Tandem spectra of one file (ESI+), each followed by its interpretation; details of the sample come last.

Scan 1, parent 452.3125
81.0701 7 C6H9+
83.0606 6 C4H7N2+
95.0607 11 C5H7N2+
110.0713 100 C5H8N3+
111.0748 6
112.0878 7 C5H10N3+
141.1282 5
156.0770 42 C6H10N3O2+
406.3065 13 C23H40N3O3+
452.3118 77 C24H42N3O5+ precursor
Level 3: related to FA 18:2 amide of histidine, with +H2O2 (+34.0055 Da). So [M+H]+ of C24H41N3O5. Suggests two hydroxyls across a double bond. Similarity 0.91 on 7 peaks. tR 478 s.

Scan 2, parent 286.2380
69.0696 5 C5H9+
74.0598 40 C3H8NO+
81.0701 6 C6H9+
92.0708 100 C3H10NO2+
93.0706 9 C7H9+
95.0858 10 C7H11+
121.1014 5 C9H13+
268.2273 66 C16H30NO2+
269.2308 13
286.2385 84 C16H32NO3+ precursor
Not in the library, but it fragments like FA 13:1 amide of threonine offset by -27.9949 = -CO. Ion C16H32NO3+, neutral C16H31NO3. The link is tentative. tR 402 s.

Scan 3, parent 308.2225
122.0599 7 C7H8NO+
123.0674 4
136.0759 7 C8H10NO+
179.1304 13 C11H17NO+•
192.1384 4 C12H18NO+
262.2167 13 C17H28NO+
263.2206 3
290.2113 57 C18H28NO2+
291.2145 11
308.2218 100 C18H30NO3+ precursor
Ion C18H30NO3+, likely [M+H]+ of C18H29NO3; structure open. Class: Pyridines and derivatives. (p = 1.00). tR 423 s.

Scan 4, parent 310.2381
81.0700 4 C6H9+
82.0652 4 C5H8N+
91.0544 4 C7H7+
95.0851 6 C7H11+
109.1014 6 C8H13+
138.1277 31 C9H16N+
264.2324 6 C17H30NO+
292.2276 44 C18H30NO2+
293.2307 9
310.2380 100 C18H32NO3+ precursor
Composition C18H32NO3+; not identified further. (p = 0.99). tR 398 s.

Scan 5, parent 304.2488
74.0601 11 C3H8NO+
92.0704 34 C3H10NO2+
93.0708 4
95.0855 5 C7H11+
267.1966 3
268.2271 33 C16H30NO2+
269.2301 6
286.2377 100 C16H32NO3+
287.2414 20
288.2435 2
Ion C16H34NO4+, likely [M+H]+ of C16H33NO4; structure open. (p = 0.97). tR 402 s.

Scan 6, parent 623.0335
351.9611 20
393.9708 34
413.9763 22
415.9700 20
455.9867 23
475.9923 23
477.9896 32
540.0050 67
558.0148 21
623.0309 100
No confident match or formula. tR 539 s.

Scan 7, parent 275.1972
70.0648 39 C4H8N+
85.0761 14 C4H9N2+
86.0600 71 C4H8NO+
114.0548 51 C5H8NO2+
116.0707 47 C5H10NO2+
127.1121 8 C8H15O+
131.0816 100 C5H11N2O2+
132.0848 7
149.0927 37 C5H13N2O3+
275.1963 51 C13H27N2O4+ precursor
Ion C13H27N2O4+, likely [M+H]+ of C13H26N2O4; structure open. Class: Carboxylic acids and derivatives. (p = 1.00). tR 352 s.
Chance of each structure for C13H26N2O4 [M+H]+: CCCCCCCC(=O)N(O)CCCC(N)C(=O)O (in silico): 0.13; none of these: 0.87

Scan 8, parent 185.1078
91.0543 11 C7H7+
107.0604 6 C6H7N2+
115.0544 11 C9H7+
125.0712 5
168.0801 5 C12H10N+
169.0781 4
170.0842 3 C11H10N2+•
183.0953 5
185.1074 100 C12H13N2+ precursor
Ion C12H13N2+, likely [M+H]+ of C12H12N2; structure open. (p = 0.97). tR 413 s.
Chance of each structure for C12H12N2 [M+H]+: 2-benzyl-5-methylpyrazine, Cc1cnc(Cc2ccccc2)cn1: 0.20; 2-benzyl-3-methylpyrazine, Cc1nccnc1Cc1ccccc1: 0.16; 2-benzyl-6-methylpyrazine, Cc1cncc(Cc2ccccc2)n1: 0.03; none of these: 0.61

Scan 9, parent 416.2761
74.0597 82 C3H8NO+
90.0549 41 C3H8NO2+
95.0852 18 C7H11+
147.0764 100 C5H11N2O3+
224.2015 12 C14H26NO+
242.2115 29 C14H28NO2+
252.1962 31 C15H26NO2+
270.2063 62 C15H28NO3+
309.2172 16 C17H29N2O3+
398.2641 15 C20H36N3O5+
Ion C20H38N3O6+, likely [M+H]+ of C20H37N3O6; structure open. Class: Carboxylic acids and derivatives. (p = 0.99). tR 541 s.

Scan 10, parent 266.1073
121.0508 100 C5H5N4+
135.0538 15 C5H5N5+•
152.0566 19 C5H6N5O+
167.0444 11
180.0343 41 C6H6N5S+
183.0211 35 C5H5N5OS+•
198.0444 34 C6H8N5OS+
210.0443 9 C7H8N5OS+
248.0967 28 C11H14N5S+
266.1074 96 C11H16N5OS+ precursor
Ion C11H16N5OS+, likely [M+H]+ of C11H15N5OS; structure open. (p = 0.97). tR 341 s.
Chance of each structure for C11H15N5OS [M+H]+: CC(C)=CCNc1nc(S(C)=O)nc2nc[nH]c12 (in silico): 0.21; none of these: 0.79

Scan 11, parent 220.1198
69.0699 4 C5H9+
98.0343 3
125.0459 7 C4H5N4O+
135.0303 4 C5H3N4O+
136.0615 7 C5H6N5+
152.0567 100 C5H6N5O+
153.0589 8
164.0568 79 C6H6N5O+
165.0595 7
220.1195 36 C10H14N5O+ precursor
Composition C10H14N5O+; not identified further. (p = 1.00). tR 282 s.

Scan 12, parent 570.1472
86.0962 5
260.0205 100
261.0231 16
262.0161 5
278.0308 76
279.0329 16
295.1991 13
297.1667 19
Not annotated. tR 383 s.

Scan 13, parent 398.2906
70.0652 15 C4H8N+
86.0960 5 C5H12N+
96.0812 16 C6H10N+
112.0763 5 C6H10NO+
196.1699 16 C12H22NO+
398.2902 100 C22H40NO5+ precursor
Composition C22H40NO5+; not identified further. (p = 0.91). tR 387 s.

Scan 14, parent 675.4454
86.0963 41 C5H12N+
185.1648 51 C10H21N2O+
199.1805 21 C11H23N2O+
213.1596 100 C11H21N2O2+
214.1629 12
227.1751 13 C12H23N2O2+
326.2440 23 C17H32N3O3+
439.3278 15 C23H43N4O4+
510.3645 15 C26H48N5O5+
675.4429 63 C35H59N6O7+ precursor
Ion C35H59N6O7+, likely [M+H]+ of C35H58N6O7; structure open. (p = 0.99). tR 442 s.

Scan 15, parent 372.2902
93.0699 11 C7H9+
100.0763 11 C5H10NO+
107.0849 13 C8H11+
159.1171 15 C12H15+
185.1344 10
337.2516 31 C24H33O+
354.2810 12
355.2631 45 C24H35O2+
356.2659 13
372.2891 100 C24H38NO2+ precursor
Composition C24H38NO2+; not identified further. (p = 0.99). tR 516 s.

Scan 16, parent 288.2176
74.0598 25 C3H8NO+
81.0694 5 C6H9+
84.0442 12 C4H6NO+
95.0854 23 C7H11+
102.0550 54 C4H8NO2+
109.1006 4 C8H13+
120.0652 100 C4H10NO3+
242.2105 4
270.2066 17 C15H28NO3+
288.2167 14 C15H30NO4+ precursor
Composition C15H30NO4+; not identified further. Class: Carboxylic acids and derivatives. (p = 1.00). tR 561 s.

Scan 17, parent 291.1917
70.0650 42 C4H8N+
83.0852 11 C6H11+
86.0599 63 C4H8NO+
97.1014 15 C7H13+
114.0550 47 C5H8NO2+
116.0708 67 C5H10NO2+
131.0816 86 C5H11N2O2+
149.0920 27 C5H13N2O3+
273.1809 32 C13H25N2O4+
291.1913 100 C13H27N2O5+ precursor
Ion C13H27N2O5+, likely [M+H]+ of C13H26N2O5; structure open. (p = 0.97). tR 251 s.
Chance of each structure for C13H26N2O5 [M+H]+: CCCCCC(O)CC(=O)N(O)CCCC(N)C(=O)O (in silico): 0.16; none of these: 0.84

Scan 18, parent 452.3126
95.0614 9 C5H7N2+
97.1016 6 C7H13+
110.0711 87 C5H8N3+
112.0872 8 C5H10N3+
125.0968 5 C8H13O+
156.0771 35 C6H10N3O2+
406.3065 10 C23H40N3O3+
452.3111 100 C24H42N3O5+ precursor
Ion C24H42N3O5+, likely [M+H]+ of C24H41N3O5; structure open. (p = 0.93). tR 454 s.
Chance of each structure for C24H41N3O5 [M+H]+: O=C(O)CCCCCCCCCCCCCCCCC(=O)NC(Cc1cnc[nH]1)C(=O)O (in silico): 0.12; O=C(CCCCCCCC1OC1CCCCCCCCO)NC(Cc1cnc[nH]1)C(=O)O (in silico): 0.04; none of these: 0.84

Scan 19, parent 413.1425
110.0703 3
116.0703 3
120.0650 5 C4H10NO3+ (piece *NC(C(=O)O)C(C)O)
136.0616 100 C5H6N5+ protonated adenine
137.0637 7
162.0410 54 C6H4N5O+
163.0441 4
268.1041 3
281.0990 51 C10H13N6O4+ (piece *n1cnc2c(NC(=O)NC(C(=O)O)C(C)O)ncnc21)
282.1008 7
Putatively N6-Threonylcarbamoyladenosine (C15H20N6O8, [M+H]+): n1(C2OC(CO)C(O)C2O)cnc2c(NC(=O)NC(C(=O)O)C(C)O)ncnc21. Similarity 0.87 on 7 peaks. tR 189 s.

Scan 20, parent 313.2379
81.0698 21 C6H9+
93.0699 20 C7H9+
99.0803 19 C6H11O+
109.1015 17 C8H13+
141.1274 42 C9H17O+
169.1227 19 C10H17O2+
277.2164 42 C18H29O2+
295.2266 100 C18H31O3+
296.2309 23
313.2359 18 C18H33O4+ precursor
Composition C18H33O4+; not identified further. (p = 1.00). tR 516 s.

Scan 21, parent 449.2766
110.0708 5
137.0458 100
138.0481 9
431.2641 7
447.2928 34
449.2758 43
Unknown. tR 430 s.

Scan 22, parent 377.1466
69.0329 3 C4H5O+
81.0333 2 C5H5O+
172.0872 22 C10H10N3+
173.0894 2
198.0666 8 C11H8N3O+
200.0823 7 C11H10N3O+
216.0770 8 C11H10N3O2+
243.0878 62 C12H11N4O2+ (piece *n1c2nc(=O)[nH]c(=O)c-2nc2cc(C)c(C)cc21)
244.0904 9
377.1451 100 C17H21N4O6+ precursor
Level 2: Riboflavin | C17H20N4O6 | [M+H]+ | Cc1cc2nc3c(=O)[nH]c(=O)nc-3n(CC(O)C(O)C(O)CO)c2cc1C. (Organoheterocyclic compounds / Pteridines and derivatives). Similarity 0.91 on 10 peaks. tR 243 s.

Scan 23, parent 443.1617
85.0647 28 C5H9O+
86.0965 16 C5H12N+
132.0477 21 C5H10NOS+
142.0862 31 C7H12NO2+
159.0583 40 C6H11N2OS+
184.0961 23 C9H14NO3+
261.1275 58 C11H21N2O3S+
345.1840 100 C16H29N2O4S+
359.1034 25 C11H24N2O7PS+
443.1603 39 C16H32N2O8PS+ precursor
Ion C16H32N2O8PS+, likely [M+H]+ of C16H31N2O8PS; structure open. Class: Carboxylic acids and derivatives. (p = 0.91). tR 326 s.

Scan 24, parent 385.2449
86.0967 22 C5H12N+
98.0964 29 C6H12N+
112.1122 27 C7H14N+
141.1388 25 C8H17N2+
169.1336 100 C9H17N2O+
170.1365 9
197.1286 66 C10H17N2O2+
272.1609 16 C12H22N3O4+
310.2131 14 C16H28N3O3+
385.2433 30 C18H33N4O5+ precursor
Ion C18H33N4O5+, likely [M+H]+ of C18H32N4O5; structure open. Class: Carboxylic acids and derivatives. (p = 0.97). tR 263 s.

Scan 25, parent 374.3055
100.0756 21 C5H10NO+
107.0857 24 C8H11+
133.1011 22 C10H13+
135.1169 24 C10H15+
147.1172 22 C11H15+
161.1325 32 C12H17+
339.2685 31 C24H35O+
356.2944 100 C24H38NO+
357.2980 27
374.3055 41 C24H40NO2+ precursor
Ion formula probably C24H40NO2+. (p = 0.70). tR 504 s.

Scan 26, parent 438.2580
123.0546 1 C6H7N2O+
323.1954 6 C15H28N2NaO4+
349.2100 5 C17H30N2NaO4+
367.2206 13 C17H32N2NaO5+
368.2234 3
438.2574 100 C20H37N3NaO6+ precursor
Ion C20H37N3NaO6+, likely [M+Na]+ of C20H37N3O6; structure open. (p = 0.94). tR 543 s.

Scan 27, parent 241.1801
79.0541 30 C6H7+
81.0699 43 C6H9+
93.0699 43 C7H9+
95.0856 39 C7H11+
107.0855 31 C8H11+
121.1011 42 C9H13+
163.1485 100 C12H19+
181.1588 65 C12H21O+
223.1705 18
241.1804 29 C14H25O3+ precursor
Level 3: related to FA 12:1;O, with +C2H2 (+26.0157 Da). Formula C14H24O3, [M+H]+. The link is tentative. tR 440 s.

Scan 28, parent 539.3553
120.0810 2
279.1565 25 C14H24NaO4+
280.1603 7
281.1722 100 C14H26NaO4+
282.1764 15
283.1788 2
Composition C28H52NaO8+; not identified further. (p = 1.00). tR 439 s.

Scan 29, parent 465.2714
72.0806 43 C4H10N+
86.0965 12 C5H12N+
120.0807 100 C8H10N+
159.1130 29 C7H15N2O2+
207.1128 19 C11H15N2O2+
217.0972 11 C12H13N2O2+
231.1700 29 C11H23N2O3+
235.1090 11
316.1655 22 C17H22N3O3+
465.2708 16 C23H37N4O6+ precursor
Ion C23H37N4O6+, likely [M+H]+ of C23H36N4O6; structure open. Class: Polypeptides. (p = 0.99). tR 337 s.
Chance of each structure for C23H36N4O6 [M+H]+: CC(C)CC(NC(=O)C(NC(=O)C(CO)NC(=O)C(N)Cc1ccccc1)C(C)C)C(=O)O (in silico): 0.08; CCC(C)C(NC(=O)C(NC(=O)C(CO)NC(=O)C(N)Cc1ccccc1)C(C)C)C(=O)O (in silico): 0.05; none of these: 0.87

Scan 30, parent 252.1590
87.0436 5 C4H7O2+
115.0391 6 C5H7O3+
138.1277 21 C9H16N+
164.1067 100 C10H14NO+
165.1103 11
206.1536 58 C13H20NO+
234.1492 61 C14H20NO2+
235.1514 11
250.1450 7
250.2363 6
Ion C14H22NO3+, likely [M+H]+ of C14H21NO3; structure open. (p = 0.99). tR 541 s.

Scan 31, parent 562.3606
72.0805 22 C4H10N+
86.0963 100 C5H12N+
157.1335 15 C8H17N2O+
166.0860 15 C9H12NO2+
185.1284 13 C9H17N2O2+
185.1645 71 C10H21N2O+
213.1594 50 C11H21N2O2+
326.2435 23 C17H32N3O3+
397.2805 23 C20H37N4O4+
562.3588 33 C29H48N5O6+ precursor
Ion C29H48N5O6+, likely [M+H]+ of C29H47N5O6; structure open. Class: Polypeptides. (p = 0.99). tR 383 s.

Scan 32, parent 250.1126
109.0514 5 C4H5N4+
134.0464 45 C5H4N5+
135.0495 3
165.0232 16 C6H5N4S+
167.0267 5
182.0497 100 C6H8N5S+
183.0521 8
184.0452 3
194.0502 8 C7H8N5S+
250.1122 64 C11H16N5S+ precursor
Ion C11H16N5S+, likely [M+H]+ of C11H15N5S; structure open. (p = 0.98). tR 434 s.
Chance of each structure for C11H15N5S [M+H]+: N-(3-methylbut-2-enyl)-2-methylsulfanyl-7H-purin-6-amine, CSc1nc(NCC=C(C)C)c2[nH]cnc2n1: 0.34; none of these: 0.66

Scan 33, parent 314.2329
74.0601 21 C3H8NO+
84.0445 13 C4H6NO+
93.0701 7 C7H9+
95.0857 18 C7H11+
102.0552 70 C4H8NO2+
109.1005 9 C8H13+
120.0657 100 C4H10NO3+
121.1011 9 C9H13+
296.2224 23 C17H30NO3+
314.2322 34 C17H32NO4+ precursor
Composition C17H32NO4+; not identified further. Class: Carboxylic acids and derivatives. (p = 1.00). tR 429 s.

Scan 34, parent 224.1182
107.0597 6 C6H7N2+
108.0677 7 C6H8N2+•
117.0571 39 C8H7N+•
130.0648 18 C9H8N+
154.0637 5
169.0748 4
182.0841 5 C12H10N2+•
209.0949 5 C13H11N3+•
222.1022 4
224.1180 100 C14H14N3+ precursor
Composition C14H14N3+; not identified further. Class: Indoles and derivatives. (p = 1.00). tR 416 s.

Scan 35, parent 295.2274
79.0545 29 C6H7+
81.0701 41 C6H9+
91.0544 29 C7H7+
93.0700 30 C7H9+
95.0858 31 C7H11+
107.0854 26 C8H11+
151.1122 24 C10H15O+
277.2165 100 C18H29O2+
278.2198 22
295.2273 69 C18H31O3+ precursor
Composition C18H31O3+; not identified further. (p = 1.00). tR 472 s.

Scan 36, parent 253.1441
164.1081 13
165.0907 100 C10H13O2+
166.0945 13
206.1553 8
207.1387 38 C13H19O2+
208.1409 5
234.1480 9
235.1331 48 C14H19O3+
236.1375 7
Composition C14H21O4+; not identified further. (p = 0.91). tR 549 s.
Chance of each structure for C14H20O4 [M+H]+: 5-(2,3-dimethoxy-4-methylphenyl)pentanoic acid, COc1c(C)ccc(CCCCC(=O)O)c1OC: 0.16; none of these: 0.84

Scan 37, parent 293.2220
150.1154 10 C9H14N2+•
151.1170 2
163.1222 2 C10H15N2+
177.1393 5 C11H17N2+
247.2172 3 C16H27N2+
275.2117 8 C17H27N2O+
276.2148 2
293.2223 100 C17H29N2O2+ precursor
Formula only (level 4): C17H28N2O2, [M+H]+. tR 395 s.

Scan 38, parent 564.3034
86.0963 72 C5H12N+
110.0714 10 C5H8N3+
120.0812 100 C8H10N+
143.1177 25 C7H15N2O+
188.1431 12 C13H18N+
217.0972 10 C12H13N2O2+
235.1071 14 C12H15N2O3+
263.1030 26 C13H15N2O4+
433.2096 12
564.3019 64 C27H42N5O8+ precursor
Ion C27H42N5O8+, likely [M+H]+ of C27H41N5O8; structure open. Class: Polypeptides. (p = 0.96). tR 342 s.

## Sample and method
Source: Burkholderia cenocepacia
Instrument: impact II
Medium: synthetic CF sputum medium (SCFM2)
Strain: K56-2
Genotype: wild type
Method: positive mode, impact II
Data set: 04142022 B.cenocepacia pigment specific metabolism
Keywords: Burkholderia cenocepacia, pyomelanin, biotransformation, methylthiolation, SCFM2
